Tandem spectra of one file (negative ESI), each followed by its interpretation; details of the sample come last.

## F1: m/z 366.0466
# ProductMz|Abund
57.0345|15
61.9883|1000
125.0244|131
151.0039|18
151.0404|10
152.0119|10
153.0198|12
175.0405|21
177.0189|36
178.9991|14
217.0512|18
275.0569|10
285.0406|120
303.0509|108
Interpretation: Ion formula probably C15H12NO10-. CE 27.5.
Peak formulas, by exact mass: 125.0244 = C6H5O3-

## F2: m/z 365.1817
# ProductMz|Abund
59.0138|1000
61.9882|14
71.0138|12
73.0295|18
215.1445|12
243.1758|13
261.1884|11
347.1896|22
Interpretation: Level 4: C16H29O9-. CE 27.5.
Peak formulas, by exact mass: 59.0138 = C2H3O2-

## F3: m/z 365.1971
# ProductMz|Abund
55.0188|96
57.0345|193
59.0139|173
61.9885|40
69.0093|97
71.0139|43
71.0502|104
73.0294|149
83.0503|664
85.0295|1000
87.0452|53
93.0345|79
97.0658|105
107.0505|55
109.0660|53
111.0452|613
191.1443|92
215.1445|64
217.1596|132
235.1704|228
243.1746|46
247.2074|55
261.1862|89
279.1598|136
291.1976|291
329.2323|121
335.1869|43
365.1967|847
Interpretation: Likely formula C20H30O6 ([M-H]-, ion C20H29O6-). CE 27.5.
Peak formulas, by exact mass: 365.1967 = C20H29O6- (precursor); 335.1869 = C19H27O5- loss of CH2O; 291.1976 = C18H27O3- loss of C2H2O3; 279.1598 = C16H23O4- loss of C4H6O2; 261.1862 = C17H25O2-; 247.2074 = C17H27O-; 235.1704 = C15H23O2-; 217.1596 = C15H21O-; 215.1445 = C15H19O-; 191.1443 = C13H19O-; 111.0452 = C6H7O2-; 109.0660 = C7H9O-; 107.0505 = C7H7O-; 97.0658 = C6H9O-; 93.0345 = C6H5O-; 87.0452 = C4H7O2-; 85.0295 = C4H5O2-; 83.0503 = C5H7O-; 73.0294 = C3H5O2-; 71.0502 = C4H7O-; 71.0139 = C3H3O2-; 59.0139 = C2H3O2-; 57.0345 = C3H5O-; 55.0188 = C3H3O-

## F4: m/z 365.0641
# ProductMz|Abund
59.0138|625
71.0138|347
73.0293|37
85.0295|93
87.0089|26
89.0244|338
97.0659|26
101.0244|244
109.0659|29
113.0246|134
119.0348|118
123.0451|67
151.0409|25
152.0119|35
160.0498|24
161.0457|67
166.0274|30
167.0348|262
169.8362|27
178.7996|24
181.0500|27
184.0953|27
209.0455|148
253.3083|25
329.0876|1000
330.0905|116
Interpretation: Likely formula C14H18O9 ([M+Cl]-, ion C14H18ClO9-). CE 27.5.
Possible structures for C14H18O9 [M+Cl]- (probability): COc1cc(C(=O)OCC2OC(O)C(O)C(O)C2O)ccc1O 0.11; other 0.89
Peak formulas, by exact mass: 329.0876 = C14H17O9- loss of HCl; 209.0455 = C10H9O5-; 167.0348 = C8H7O4-; 161.0457 = C6H9O5-; 123.0451 = C7H7O2-; 119.0348 = C4H7O4-; 113.0246 = C5H5O3-; 101.0244 = C4H5O3-; 89.0244 = C3H5O3-; 85.0295 = C4H5O2-; 71.0138 = C3H3O2-; 59.0138 = C2H3O2-

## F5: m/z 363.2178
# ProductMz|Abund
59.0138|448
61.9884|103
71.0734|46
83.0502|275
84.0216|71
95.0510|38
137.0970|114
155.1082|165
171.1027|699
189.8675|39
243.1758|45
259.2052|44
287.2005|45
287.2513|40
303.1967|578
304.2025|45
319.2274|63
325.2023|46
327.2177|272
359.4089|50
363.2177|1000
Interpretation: Composition C21H31O5-; not identified further. CE 27.5.
Peak formulas, by exact mass: 363.2177 = C21H31O5- (precursor); 325.2023 = C18H29O5- loss of C3H2; 319.2274 = C20H31O3- loss of CO2; 303.1967 = C19H27O3- loss of C2H4O2; 243.1758 = C17H23O-; 171.1027 = C9H15O3-; 155.1082 = C9H15O2-; 137.0970 = C9H13O-; 95.0510 = C6H7O-; 83.0502 = C5H7O-; 59.0138 = C2H3O2-

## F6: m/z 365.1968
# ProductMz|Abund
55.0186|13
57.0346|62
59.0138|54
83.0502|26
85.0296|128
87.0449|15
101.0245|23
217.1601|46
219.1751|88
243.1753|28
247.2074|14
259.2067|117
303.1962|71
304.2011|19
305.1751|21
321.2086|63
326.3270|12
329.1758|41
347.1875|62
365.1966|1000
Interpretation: Composition C20H29O6-; not identified further. CE 27.5.
Peak formulas, by exact mass: 365.1966 = C20H29O6- (precursor); 347.1875 = C20H27O5- loss of H2O; 329.1758 = C20H25O4- loss of 2 H2O; 321.2086 = C19H29O4- loss of CO2; 303.1962 = C19H27O3- loss of CH2O3; 259.2067 = C18H27O-; 247.2074 = C17H27O-; 243.1753 = C17H23O-; 219.1751 = C15H23O-; 217.1601 = C15H21O-; 101.0245 = C4H5O3-; 87.0449 = C4H7O2-; 85.0296 = C4H5O2-; 83.0502 = C5H7O-; 59.0138 = C2H3O2-; 57.0346 = C3H5O-; 55.0186 = C3H3O-

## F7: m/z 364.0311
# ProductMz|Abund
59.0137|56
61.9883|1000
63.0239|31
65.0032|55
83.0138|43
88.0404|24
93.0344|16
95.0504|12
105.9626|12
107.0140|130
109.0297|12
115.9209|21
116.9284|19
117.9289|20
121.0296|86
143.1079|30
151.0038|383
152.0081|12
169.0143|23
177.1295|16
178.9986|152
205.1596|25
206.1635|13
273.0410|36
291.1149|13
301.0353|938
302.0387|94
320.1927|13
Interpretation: Formula only (level 4): ion C15H10NO10-; adduct uncertain. CE 27.5.
Peak formulas, by exact mass: 121.0296 = C7H5O2-; 83.0138 = C4H3O2-; 65.0032 = C4HO-; 59.0137 = C2H3O2-

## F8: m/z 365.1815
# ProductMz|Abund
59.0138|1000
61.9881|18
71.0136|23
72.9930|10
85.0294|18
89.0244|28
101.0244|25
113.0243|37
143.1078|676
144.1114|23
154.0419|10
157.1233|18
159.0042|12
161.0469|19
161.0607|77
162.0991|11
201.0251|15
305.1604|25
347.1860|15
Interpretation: Composition C16H29O9-; not identified further. CE 27.5.
Peak formulas, by exact mass: 161.0607 = C10H9O2-; 143.1078 = C8H15O2-; 59.0138 = C2H3O2-

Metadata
Organism listed for the study: Sagittaria trifolia
Acquired on: Q Exactive
Project: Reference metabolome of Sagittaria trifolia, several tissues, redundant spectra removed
